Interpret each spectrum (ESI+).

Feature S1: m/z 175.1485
69.071 178 C5H9+
74.061 53
80.050 80
81.034 63
81.071 55 C6H9+
91.055 85 C7H7+
93.070 37 C7H9+
95.086 67 C7H11+
98.985 39
105.071 186 C8H9+
107.086 50 C8H11+
108.045 44
119.086 643 C9H11+
120.089 81
131.086 43 C10H11+
133.102 619 C10H13+
134.105 103
145.101 42 C11H13+
147.117 127 C11H15+
148.076 68
158.082 91
175.149 999 C13H19+ (precursor)
ID: The ion is C13H19+. Estimated probability 1.00. It comes off at 7.1 min.
Possible structures for C13H20O [M+H-H2O]+ (probability): 2,5,5-trimethyl-1,3,6,7-tetrahydronaphthalen-2-ol, CC1(O)CC=C2C(=CCCC2(C)C)C1, p=0.12; CC1=CC2=CC(O)CC(C)(C)C2CC1 (in silico), p=0.03; something else, p=0.85

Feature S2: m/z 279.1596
57.071 122 C4H9+
70.066 52
107.050 29
110.061 40
128.071 49
130.098 55
136.076 24
146.082 133
149.024 999 C8H5O3+
150.027 105
150.092 30
164.071 30
167.034 37
234.149 34
262.108 44
262.146 65
ID: Ion C16H23O4+, likely [M+H]+ of C16H22O4; structure open. Likely class: Benzene and substituted derivatives. Estimated probability 0.93. It comes off at 7.1 min.
Possible structures for C16H22O4 [M+H]+ (probability): Octyl hydrogen phthalate, CCCCCCCCOC(=O)c1ccccc1C(=O)O, p=0.10; Diisobutyl phthalate, CC(C)COC(=O)c1ccccc1C(=O)OCC(C)C, p=0.06; Dibutyl phthalate, CCCCOC(=O)c1ccccc1C(=O)OCCCC, p=0.06; Butyl isobutyl phthalate, CCCCOC(=O)c1ccccc1C(=O)OCC(C)C, p=0.03; something else, p=0.75

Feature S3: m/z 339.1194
85.029 160 C4H5O2+
87.008 71 C3H3O3+
87.056 266 C3H7N2O+
88.040 436 C3H6NO2+
91.055 332 C7H7+
97.029 68 C5H5O2+
105.019 136 C3H5O4+
117.071 256 C9H9+
127.039 136 C6H7O3+
133.061 89 C4H9N2O3+
145.065 188 C10H9O+
161.060 118 C10H9O2+
171.045 999 C11H7O2+
172.048 176
188.071 110 C11H10NO2+
240.066 76 C14H10NO3+
276.087 74 C14H14NO5+
286.071 139
294.097 156
304.081 122
321.109 101
322.092 260
ID: Ion C15H19N2O7+, likely [M+H]+ of C15H18N2O7; structure open. Estimated probability 0.96. It comes off at 7.1 min.

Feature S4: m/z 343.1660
89.060 65
107.050 518 C7H7O+
108.053 40
120.081 999 C8H10N+
121.085 88
133.086 36
237.124 504 C12H17N2O3+
238.127 77
327.202 88
343.168 45 C19H23N2O4+ (precursor)
ID: Ion C19H23N2O4+, likely [M+H]+ of C19H22N2O4; structure open. Likely class: Carboxylic acids and derivatives. Estimated probability 0.97. It comes off at 7.1 min.

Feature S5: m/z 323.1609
69.034 167 C4H5O+
70.066 618 C4H8N+
81.034 126 C5H5O+
85.029 153 C4H5O2+
91.055 636 C7H7+
97.089 168
122.061 999 C7H8NO+
127.040 226 C6H7O3+
136.076 300 C8H10NO+
137.060 206 C8H9O2+
150.056 769 C8H8NO2+
161.060 204
164.071 491 C9H10NO2+
168.066 442 C8H10NO3+
179.070 149 C10H11O3+
211.070 225
246.113 160 C14H16NO3+
282.111 229
288.123 264
305.150 294
306.131 299
323.160 500 C16H23N2O5+ (precursor)
ID: Ion formula probably C16H23N2O5+. Estimated probability 0.79. It comes off at 7.1 min.

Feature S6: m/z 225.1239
79.055 101 C6H7+
81.071 139 C6H9+
85.029 341 C4H5O2+
91.055 999 C7H7+
92.058 126
95.050 99 C6H7O+
95.086 106 C7H11+
107.050 531 C7H7O+
109.065 118 C7H9O+
117.071 294 C9H9+
119.086 99 C9H11+
123.117 296 C9H15+
145.065 471 C10H9O+
149.060 208 C9H9O2+
161.096 102
163.112 122
165.091 114 C10H13O2+
179.071 122 C10H11O3+
189.055 151
207.065 139
208.044 203
208.098 180 C11H14NO3+
ID: Ion formula probably C11H17N2O3+. Estimated probability 0.89. It comes off at 7.2 min.

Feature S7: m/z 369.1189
69.034 336 C4H5O+
81.034 66 C5H5O+
85.029 720 C4H5O2+
91.055 999 C7H7+
92.058 93
97.029 593 C5H5O2+
99.045 51 C5H7O2+
103.055 52 C8H7+
107.050 139 C7H7O+
117.071 390 C9H9+
118.074 47
127.040 450 C6H7O3+
145.050 145 C6H9O4+
145.065 676 C10H9O+
146.069 95
161.060 201 C10H9O2+
171.045 64 C11H7O2+
179.071 644 C10H11O3+
180.074 92
189.055 354 C11H9O3+
207.066 198 C11H11O4+
225.077 60 C11H13O5+
ID: The ion is C17H21O9+. Estimated probability 0.99. It comes off at 7.2 min.

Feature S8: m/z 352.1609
69.034 323 C4H5O+
69.071 514 C5H9+
72.082 337
81.034 213 C5H5O+
83.061 305
84.045 283
85.029 297 C4H5O2+
97.029 429 C5H5O2+
99.045 209 C5H7O2+
105.019 211 C3H5O4+
107.050 999 C7H7O+
118.087 246
127.040 804 C6H7O3+
127.076 174 C7H11O2+
145.050 480 C6H9O4+
155.071 188 C8H11O3+
183.114 477
228.135 730
229.119 453
231.051 535
246.146 482
249.062 847 C9H13O8+
ID: The ion is C14H26NO9+. Estimated probability 0.99. It comes off at 7.2 min.

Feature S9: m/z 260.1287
120.081 40
138.092 20
166.087 999 C9H12NO2+
167.090 101
214.123 168 C14H16NO+
215.127 28
242.119 28
260.129 579 C15H18NO3+ (precursor)
ID: Ion C15H18NO3+, likely [M+H]+ of C15H17NO3; structure open. Estimated probability 0.94. It comes off at 7.2 min.

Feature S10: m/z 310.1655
60.082 68 C3H10N+
73.029 24
87.045 251 C4H7O2+
91.055 147 C7H7+
115.040 86 C5H7O3+
117.071 158 C9H9+
118.074 21
133.065 20
145.065 118 C10H9O+
146.068 22
161.060 25
187.076 58
188.082 21
189.092 213 C12H13O2+
190.095 34
205.086 81 C12H13O3+
233.082 795 C13H13O4+
234.085 143
251.092 86
264.160 85 C15H22NO3+
265.165 23
310.166 999 C16H24NO5+ (precursor)
ID: The ion is C16H24NO5+. Estimated probability 0.96. It comes off at 7.2 min.

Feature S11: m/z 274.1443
81.071 35
95.086 31
107.050 30
119.086 31
121.065 285 C8H9O+
122.037 31
133.065 40 C9H9O+
137.060 999 C8H9O2+
138.064 85
138.092 141 C8H12NO+
156.081 34
184.076 35
189.049 60
202.087 94 C12H12NO2+
210.150 128
215.071 32
228.160 152
229.164 31
230.052 34
239.071 54
239.165 40
257.081 83
ID: Ion C16H20NO3+, likely [M+H]+ of C16H19NO3; structure open. Estimated probability 0.96. It comes off at 7.2 min.

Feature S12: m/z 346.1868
72.082 354
85.029 72 C4H5O2+
86.097 153
88.040 69
91.055 66 C7H7+
107.050 300 C7H7O+
119.086 355 C9H11+
120.089 45
127.087 122
131.086 58 C10H11+
132.102 57
138.092 39
142.087 165
149.097 999 C10H13O+
150.100 96
169.098 35
187.108 548
188.112 56
215.103 347
216.106 36
311.150 38
346.189 67 C16H28NO7+ (precursor)
ID: The ion is C16H28NO7+. Estimated probability 1.00. It comes off at 7.2 min.

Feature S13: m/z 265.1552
72.082 53 C4H10N+
107.050 26
109.029 32
121.065 22
123.045 27
137.060 26
145.065 24
173.060 20
185.108 23
186.115 106 C12H14N2+•
201.140 55 C13H17N2+
205.087 28
214.111 99
220.098 28
220.134 26
229.134 999 C14H17N2O+
230.138 221
247.145 124 C14H19N2O2+
248.148 23
265.155 638 C14H21N2O3+ (precursor)
ID: The ion is C14H21N2O3+. Estimated probability 0.95. It comes off at 7.2 min.

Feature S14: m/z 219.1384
60.045 304
81.071 444 C6H9+
90.056 965
91.055 703 C7H7+
95.086 330 C7H11+
105.071 620 C8H9+
107.086 315 C8H11+
117.071 527 C9H9+
119.086 409 C9H11+
121.101 374 C9H13+
131.086 532 C10H11+
133.066 331 C9H9O+
145.102 488 C11H13+
147.081 336 C10H11O+
159.117 999 C12H15+
160.075 419
173.133 458 C13H17+
201.129 342 C14H17O+
201.164 450
203.143 371
205.159 361
219.138 968 C14H19O2+ (precursor)
ID: The ion is C14H19O2+. Estimated probability 1.00. It comes off at 7.2 min.

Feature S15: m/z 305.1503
81.071 188 C6H9+
86.097 178 C5H12N+
91.055 422 C7H7+
107.050 397 C7H7O+
122.061 196 C7H8NO+
136.076 519 C8H10NO+
137.060 664 C8H9O2+
152.071 691 C8H10NO2+
164.071 455 C9H10NO2+
168.139 181 C10H18NO+
170.082 844 C8H12NO3+
201.092 374 C13H13O2+
216.078 558 C13H12O3+•
219.175 606
226.063 165 C14H10O3+•
231.103 372 C14H15O3+
244.073 158 C14H12O4+•
259.097 999 C15H15O4+
260.101 221
287.140 210 C16H19N2O3+
288.124 399 C16H18NO4+
305.151 764 C16H21N2O4+ (precursor)
ID: The ion is C16H21N2O4+. Estimated probability 0.99. It comes off at 7.2 min.

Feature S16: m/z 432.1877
70.066 328
72.081 297
81.034 298 C5H5O+
84.081 137
85.029 125 C4H5O2+
86.097 999
87.100 310
89.060 104 C4H9O2+
105.071 98 C8H9+
107.050 666 C7H7O+
109.029 308 C6H5O2+
114.092 88
127.040 465 C6H7O3+
133.086 77 C6H13O3+
137.060 388 C8H9O2+
142.087 553
187.061 243 C8H11O5+
213.123 130
271.098 244 C16H15O4+
297.144 299
326.206 85
364.161 134
ID: The ion is C19H30NO10+. Estimated probability 1.00. It comes off at 7.2 min.

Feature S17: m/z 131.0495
85.085 29
86.097 60
103.055 999 C8H7+
104.058 137
131.050 246 C9H7O+ (precursor)
ID: The ion is C9H7O+. Estimated probability 1.00. It comes off at 7.2 min.
Possible structures for C9H8O2 [M+H-H2O]+ (probability): Cinnamic acid, O=C(O)C=Cc1ccccc1, p=0.30; something else, p=0.70

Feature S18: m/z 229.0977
105.071 329 C8H9+
127.039 21
146.061 33
183.092 999 C12H11N2+
184.096 147
188.072 34
195.105 35
212.108 183
229.098 873 C13H13N2O2+ (precursor)
ID: The ion is C13H13N2O2+. Estimated probability 1.00. It comes off at 7.2 min.

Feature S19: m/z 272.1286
103.055 27 C8H7+
107.050 999 C7H7O+
108.053 89
120.081 951 C8H10N+ phenylalanine immonium
121.085 108
131.050 31 C9H7O+
149.060 25 C9H9O2+
166.087 680 C9H12NO2+
167.090 94
ID: Level 2: C16H17NO3 | [M+H]+ | O=C(O)C(Cc1ccccc1)NCc1ccccc1O. It comes off at 7.2 min.

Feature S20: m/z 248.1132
69.034 95 C4H5O+
69.071 382 C5H9+
85.029 70 C4H5O2+
86.097 593 C5H12N+
97.029 98 C5H5O2+
98.024 238 C4H4NO2+
99.045 50 C5H7O2+
107.050 62 C7H7O+
110.024 98 C5H4NO2+
114.056 77 C5H8NO2+
116.035 386 C4H6NO3+
127.040 78 C6H7O3+
132.103 56 C6H14NO2+
134.045 307 C4H8NO4+
166.087 230 C9H12NO2+
167.090 52
184.097 367 C9H14NO3+
188.129 103
202.108 999 C9H16NO4+
203.111 147
230.103 104 C10H16NO5+
230.176 50
ID: Ion C10H18NO6+, likely [M+H]+ of C10H17NO6; structure open. Likely class: Carboxylic acids and derivatives. Estimated probability 0.97. It comes off at 7.3 min.
Possible structures for C10H17NO6 [M+H]+ (probability): CCC(C)C(NC(=O)C(O)CC(=O)O)C(=O)O (in silico), p=0.16; CCC(C)C(NC(=O)CC(O)C(=O)O)C(=O)O, p=0.05; something else, p=0.79

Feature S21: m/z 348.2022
69.034 108 C4H5O+
81.034 108 C5H5O+
81.071 83 C6H9+
85.029 301 C4H5O2+
91.055 132 C7H7+
93.071 345 C7H9+
97.029 89 C5H5O2+
105.071 273 C8H9+
107.086 203 C8H11+
109.029 82 C6H5O2+
109.065 180 C7H9O+
123.117 112 C9H15+
127.040 133 C6H7O3+
133.102 999 C10H13+
134.105 137
145.050 113 C6H9O4+
151.039 195 C8H7O3+
151.112 347 C10H15O+
187.061 167 C8H11O5+
207.065 152
331.131 129
348.205 186 C16H30NO7+ (precursor)
ID: The ion is C16H30NO7+. Likely class: Prenol lipids. Estimated probability 1.00. It comes off at 7.3 min.

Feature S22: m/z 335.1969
69.071 37
70.066 349 C4H8N+
71.069 60
84.082 167 C5H10N+
86.097 749 C5H12N+
107.050 999 C7H7O+
108.053 73
116.071 955 C5H10NO2+
117.075 51
120.081 243 C8H10N+
136.062 164
141.103 25
177.055 33
192.139 26
220.120 204
229.155 879 C11H21N2O3+
230.159 125
233.166 62 C14H21N2O+
261.161 63 C15H21N2O2+
264.144 63
317.113 32
335.200 245 C18H27N2O4+ (precursor)
ID: Ion C18H27N2O4+, likely [M+H]+ of C18H26N2O4; structure open. Likely class: Carboxylic acids and derivatives. Estimated probability 0.95. It comes off at 7.3 min.

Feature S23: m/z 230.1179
69.034 721 C4H5O+
70.066 944 C4H8N+
72.082 683 C4H10N+
81.034 516 C5H5O+
86.061 361 C4H8NO+
86.097 614
97.029 921 C5H5O2+
98.061 999 C5H8NO+
105.071 745 C8H9+
107.050 837 C7H7O+
115.055 501 C9H7+
121.065 450 C8H9O+
124.076 741 C7H10NO+
127.039 338
130.087 338 C6H12NO2+
143.049 376 C10H7O+
166.087 395 C9H12NO2+
171.045 338 C11H7O2+
184.097 317
203.069 571
213.067 449
230.119 398 C14H16NO2+ (precursor)
ID: The ion is C14H16NO2+. Estimated probability 0.98. It comes off at 7.3 min.

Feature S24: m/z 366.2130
59.050 81 C3H7O+
69.034 63 C4H5O+
81.071 112 C6H9+
83.050 37
85.029 130 C4H5O2+
91.055 121 C7H7+
93.071 999 C7H9+
94.074 111
95.086 84 C7H11+
97.029 59 C5H5O2+
107.050 62 C7H7O+
107.086 51 C8H11+
117.070 38
123.117 198 C9H15+
145.065 41 C10H9O+
151.112 412 C10H15O+
152.116 71
169.123 49 C10H17O2+
179.070 45 C10H11O3+
231.066 55
243.113 50
249.076 94
ID: Ion C16H32NO8+, likely [M+NH4]+ of C16H28O8; structure open. Likely class: Prenol lipids. Estimated probability 0.99. It comes off at 7.3 min.

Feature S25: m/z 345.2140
60.057 52
70.066 268 C4H8N+
72.082 39 C4H10N+
97.102 67 C7H13+
104.071 110 C4H10NO2+
107.050 228 C7H7O+
112.088 116 C5H10N3+
114.103 29 C5H12N3+
115.087 59 C5H11N2O+
116.071 95 C5H10NO2+
125.097 60 C8H13O+
130.098 36 C5H12N3O+
137.060 487 C8H9O2+
158.093 124 C6H12N3O2+
175.120 130 C6H15N4O2+
189.113 33 C9H17O4+
210.113 109 C11H16NO3+
264.172 167 C14H22N3O2+
265.174 36
286.165 34
292.166 49
345.214 999 C15H29N4O5+ (precursor)
ID: Ion C15H29N4O5+, likely [M+H]+ of C15H28N4O5; structure open. Estimated probability 0.97. It comes off at 7.4 min.
Possible structures for C15H28N4O5 [M+H]+ (probability): N=C(N)NCCCC(NC(=O)CCCCCCCC(=O)O)C(=O)O (in silico), p=0.21; something else, p=0.79

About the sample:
Sample origin: Cyrtopodium glutiniferum
MS platform: Q Exactive Plus
Study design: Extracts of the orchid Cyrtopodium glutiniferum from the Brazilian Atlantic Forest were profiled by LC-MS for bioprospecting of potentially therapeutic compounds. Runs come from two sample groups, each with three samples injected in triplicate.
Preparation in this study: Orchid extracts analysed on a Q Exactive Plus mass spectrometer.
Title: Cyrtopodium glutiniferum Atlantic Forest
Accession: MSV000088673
